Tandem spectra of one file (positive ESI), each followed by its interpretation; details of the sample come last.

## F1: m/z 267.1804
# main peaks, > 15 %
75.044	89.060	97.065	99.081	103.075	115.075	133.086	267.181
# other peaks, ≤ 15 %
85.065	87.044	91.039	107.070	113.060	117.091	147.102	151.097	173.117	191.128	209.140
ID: Likely formula C12H26O6 ([M+H]+, ion C12H27O6+). (p = 0.99). Observed at 216 s.
Assigned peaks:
75.044: C3H7O2+
85.065: C5H9O+
87.044: C4H7O2+
89.060: C4H9O2+
91.039: C3H7O3+
97.065: C6H9O+
99.081: C6H11O+
103.075: C5H11O2+
113.060: C6H9O2+
115.075: C6H11O2+
117.091: C6H13O2+
147.102: C7H15O3+
151.097: C6H15O4+
173.117: C9H17O3+ loss of C3H10O3
191.128: C9H19O4+ loss of C3H8O2
267.181: precursor

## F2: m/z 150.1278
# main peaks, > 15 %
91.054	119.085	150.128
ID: The ion is C10H16N+. Likely class: Benzene and substituted derivatives. (p = 1.00). Observed at 216 s.
Assigned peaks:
91.054: C7H7+ loss of C3H9N
119.085: C9H11+ loss of CH5N
150.128: precursor

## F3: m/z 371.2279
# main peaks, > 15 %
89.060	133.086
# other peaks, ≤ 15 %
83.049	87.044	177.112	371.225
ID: The ion is C16H35O9+. Likely class: Organooxygen compounds. Possibly formed in the source. (p = 0.99). Observed at 218 s.
Assigned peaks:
87.044: C4H7O2+
89.060: C4H9O2+
177.112: C8H17O4+
371.225: precursor

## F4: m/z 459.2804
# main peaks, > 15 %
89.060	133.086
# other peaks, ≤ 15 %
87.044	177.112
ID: The ion is C20H43O11+. Likely class: Organooxygen compounds. (p = 0.99). Observed at 218 s.
Assigned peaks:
87.044: C4H7O2+
89.060: C4H9O2+
177.112: C8H17O4+

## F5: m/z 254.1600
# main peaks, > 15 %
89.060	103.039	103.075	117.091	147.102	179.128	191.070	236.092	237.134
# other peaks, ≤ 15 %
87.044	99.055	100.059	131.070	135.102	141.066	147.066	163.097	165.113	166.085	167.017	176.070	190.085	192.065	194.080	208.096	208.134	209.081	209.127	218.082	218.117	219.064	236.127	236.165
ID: Likely formula C10H20O6 ([M+NH4]+, ion C10H24NO6+). (p = 0.97). Observed at 221 s.
Assigned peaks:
87.044: C4H7O2+
89.060: C4H9O2+
103.039: C4H7O3+
103.075: C5H11O2+
117.091: C6H13O2+
131.070: C6H11O3+
135.102: C6H15O3+
147.102: C7H15O3+
163.097: C7H15O4+ loss of C3H9NO2
165.113: C7H17O4+ loss of C3H7NO2
179.128: C8H19O4+ loss of C2H5NO2
237.134: C10H21O6+ loss of NH3

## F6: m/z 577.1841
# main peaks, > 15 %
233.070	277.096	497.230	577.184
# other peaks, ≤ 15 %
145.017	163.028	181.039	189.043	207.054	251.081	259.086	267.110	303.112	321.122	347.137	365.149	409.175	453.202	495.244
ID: No annotation. Observed at 221 s.

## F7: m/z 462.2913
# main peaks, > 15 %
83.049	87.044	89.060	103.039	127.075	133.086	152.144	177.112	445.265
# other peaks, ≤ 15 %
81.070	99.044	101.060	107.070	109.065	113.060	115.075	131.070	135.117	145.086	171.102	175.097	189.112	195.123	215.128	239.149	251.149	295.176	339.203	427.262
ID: The ion is C19H44NO11+. (p = 0.98). Observed at 222 s.
Assigned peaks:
83.049: C5H7O+
87.044: C4H7O2+
89.060: C4H9O2+
99.044: C5H7O2+
101.060: C5H9O2+
103.039: C4H7O3+
109.065: C7H9O+
113.060: C6H9O2+
115.075: C6H11O2+
127.075: C7H11O2+
131.070: C6H11O3+
135.117: C10H15+
145.086: C7H13O3+
152.144: C10H18N+
171.102: C9H15O3+
177.112: C8H17O4+
189.112: C9H17O4+
195.123: C8H19O5+
239.149: C10H23O6+
251.149: C11H23O6+
445.265: C19H41O11+ loss of NH3

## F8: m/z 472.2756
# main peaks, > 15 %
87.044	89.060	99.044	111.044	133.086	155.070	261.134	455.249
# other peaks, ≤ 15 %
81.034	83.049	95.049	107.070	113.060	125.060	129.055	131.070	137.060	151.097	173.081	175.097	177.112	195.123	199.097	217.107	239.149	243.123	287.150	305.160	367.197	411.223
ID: Likely formula C20H38O11 ([M+NH4]+, ion C20H42NO11+). (p = 0.95). Observed at 226 s.
Assigned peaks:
81.034: C5H5O+
83.049: C5H7O+
87.044: C4H7O2+
89.060: C4H9O2+
95.049: C6H7O+
99.044: C5H7O2+
107.070: C4H11O3+
111.044: C6H7O2+
125.060: C7H9O2+
129.055: C6H9O3+
131.070: C6H11O3+
137.060: C8H9O2+
151.097: C6H15O4+
155.070: C8H11O3+
173.081: C8H13O4+
175.097: C8H15O4+
177.112: C8H17O4+
195.123: C8H19O5+
199.097: C10H15O4+
243.123: C12H19O5+
455.249: C20H39O11+ loss of NH3
Structure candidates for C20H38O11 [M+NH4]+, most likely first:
OCCOCCOCCOCCOC1COC2C(OCCOCCOCCO)COC12 (in silico): 0.12
OCCOCCOCCOCCOC=COC=COCCOCCOCCOCCO (in silico): 0.03
something else: 0.85

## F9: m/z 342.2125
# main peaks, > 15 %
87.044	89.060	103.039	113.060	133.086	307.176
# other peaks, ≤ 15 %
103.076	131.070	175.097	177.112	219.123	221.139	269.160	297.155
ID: Likely formula C14H28O8 ([M+NH4]+, ion C14H32NO8+). (p = 0.99). Observed at 226 s.
Assigned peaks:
87.044: C4H7O2+
89.060: C4H9O2+
103.039: C4H7O3+
103.076: C5H11O2+
113.060: C6H9O2+
131.070: C6H11O3+
175.097: C8H15O4+
177.112: C8H17O4+
221.139: C10H21O5+
297.155: C12H25O8+ loss of C2H7N
307.176: C14H27O7+ loss of H2O + NH3

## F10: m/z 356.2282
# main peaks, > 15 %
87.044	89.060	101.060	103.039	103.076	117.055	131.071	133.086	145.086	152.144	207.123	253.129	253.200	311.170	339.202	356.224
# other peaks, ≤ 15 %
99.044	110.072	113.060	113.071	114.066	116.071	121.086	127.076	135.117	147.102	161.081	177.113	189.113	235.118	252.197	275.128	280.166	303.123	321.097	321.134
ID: The ion is C15H34NO8+. (p = 0.99). Observed at 226 s.
Assigned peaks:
87.044: C4H7O2+
89.060: C4H9O2+
99.044: C5H7O2+
101.060: C5H9O2+
103.039: C4H7O3+
103.076: C5H11O2+
113.060: C6H9O2+
117.055: C5H9O3+
121.086: C5H13O3+
127.076: C7H11O2+
131.071: C6H11O3+
135.117: C10H15+
145.086: C7H13O3+
147.102: C7H15O3+
152.144: C10H18N+
161.081: C7H13O4+
177.113: C8H17O4+
189.113: C9H17O4+
207.123: C9H19O5+
253.129: C10H21O7+
311.170: C13H27O8+ loss of C2H7N
339.202: C15H31O8+ loss of NH3

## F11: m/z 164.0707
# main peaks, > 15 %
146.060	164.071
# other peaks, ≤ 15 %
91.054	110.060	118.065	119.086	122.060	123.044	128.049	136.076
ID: Likely formula C9H9NO2 ([M+H]+, ion C9H10NO2+). (p = 0.94). Observed at 229 s.
Assigned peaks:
91.054: C7H7+ loss of C2H3NO2
110.060: C6H8NO+ loss of C3H2O
118.065: C8H8N+ loss of CH2O2
122.060: C7H8NO+ loss of C2H2O
123.044: C7H7O2+ loss of C2H3N
128.049: C9H6N+ loss of 2 H2O
136.076: C8H10NO+ loss of CO
146.060: C9H8NO+ loss of H2O
164.071: precursor
Structure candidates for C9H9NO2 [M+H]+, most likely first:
O=C1CCc2cc(O)ccc2N1: 0.30
5-hydroxy-3,4-dihydro-2(1h)-quinolinone, O=C1CCc2c(O)cccc2N1: 0.17
7-Hydroxy-3,4-dihydrocarbostyril, O=C1CCc2ccc(O)cc2N1: 0.17
O=C1CCc2cccc(O)c2N1: 0.04
something else: 0.32

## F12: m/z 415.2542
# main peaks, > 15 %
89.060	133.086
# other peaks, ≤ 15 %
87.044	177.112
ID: Formula C18H38O10, ion [M+H]+. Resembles Nonaethylene glycol (C(COCCOCCOCCO)OCCOCCOCCOCCOCCO) but not peak for peak; possibly an isomer. Observed at 229 s.
Assigned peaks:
87.044: C4H7O2+
89.060: C4H9O2+
177.112: C8H17O4+

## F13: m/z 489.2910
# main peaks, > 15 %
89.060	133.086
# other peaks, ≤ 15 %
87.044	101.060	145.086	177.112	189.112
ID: The ion is C21H45O12+. (p = 0.97). Observed at 230 s.
Assigned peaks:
87.044: C4H7O2+
89.060: C4H9O2+
101.060: C5H9O2+
145.086: C7H13O3+
177.112: C8H17O4+

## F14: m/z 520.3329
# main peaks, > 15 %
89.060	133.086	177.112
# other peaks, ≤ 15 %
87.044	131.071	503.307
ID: [M+NH4]+, C22H46O12, OCCOCCOCCOCCOCCOCCOCCOCCOCCOCCOCCO, undecaethylene glycol [level 2]. Compound class: Organic oxygen compounds > Organooxygen compounds. Observed at 230 s.
Assigned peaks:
87.044: C4H7O2+
89.060: C4H9O2+ from *CCOCCO
131.071: C6H11O3+
177.112: C8H17O4+ from *CCOCCOCCOCCO
503.307: C22H47O12+ loss of NH3

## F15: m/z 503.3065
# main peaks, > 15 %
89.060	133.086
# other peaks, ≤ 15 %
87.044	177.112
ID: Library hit: undecaethylene glycol; C22H46O12; [M+H]+; O(CCOCCOCCOCCOCCO)CCOCCOCCOCCOCCOCCO. Observed at 231 s.
Assigned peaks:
87.044: C4H7O2+
89.060: C4H9O2+ from *CCOCCO
177.112: C8H17O4+ from *CCOCCOCCOCCO

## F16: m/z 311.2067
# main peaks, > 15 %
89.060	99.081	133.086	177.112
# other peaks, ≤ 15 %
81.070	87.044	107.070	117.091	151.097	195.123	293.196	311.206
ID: Likely formula C14H30O7 ([M+H]+, ion C14H31O7+). Likely class: Organooxygen compounds. (p = 0.99). Observed at 232 s.
Assigned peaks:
81.070: C6H9+
87.044: C4H7O2+
89.060: C4H9O2+
99.081: C6H11O+
107.070: C4H11O3+
177.112: C8H17O4+
195.123: C8H19O5+
311.206: precursor
Structure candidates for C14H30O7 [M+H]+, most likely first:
CCC(CO)(CO)COCCOCCOCCOCCO: 0.49
something else: 0.51

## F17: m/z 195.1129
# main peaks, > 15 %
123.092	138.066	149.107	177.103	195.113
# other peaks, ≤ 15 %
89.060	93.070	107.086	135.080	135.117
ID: The ion is C10H15N2O2+. (p = 0.97). Observed at 233 s.
Assigned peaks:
107.086: C8H11+ loss of C2H4N2O2
123.092: C7H11N2+ loss of C3H4O2
149.107: C9H13N2+ loss of CH2O2
177.103: C10H13N2O+ loss of H2O
195.113: precursor

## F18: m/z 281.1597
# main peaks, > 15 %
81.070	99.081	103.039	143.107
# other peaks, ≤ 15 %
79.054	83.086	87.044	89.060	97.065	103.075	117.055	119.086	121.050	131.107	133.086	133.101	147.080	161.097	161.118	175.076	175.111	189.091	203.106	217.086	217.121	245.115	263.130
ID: Likely formula C12H24O7 ([M+H]+, ion C12H25O7+). (p = 0.92). Observed at 233 s.
Assigned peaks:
81.070: C6H9+
83.086: C6H11+
87.044: C4H7O2+
89.060: C4H9O2+
97.065: C6H9O+
99.081: C6H11O+
103.039: C4H7O3+
103.075: C5H11O2+
121.050: C4H9O4+
131.107: C7H15O2+
143.107: C8H15O2+
161.118: C8H17O3+

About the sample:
Source given for the study: environmental samples
Mass spectrometer: Q Exactive
Material: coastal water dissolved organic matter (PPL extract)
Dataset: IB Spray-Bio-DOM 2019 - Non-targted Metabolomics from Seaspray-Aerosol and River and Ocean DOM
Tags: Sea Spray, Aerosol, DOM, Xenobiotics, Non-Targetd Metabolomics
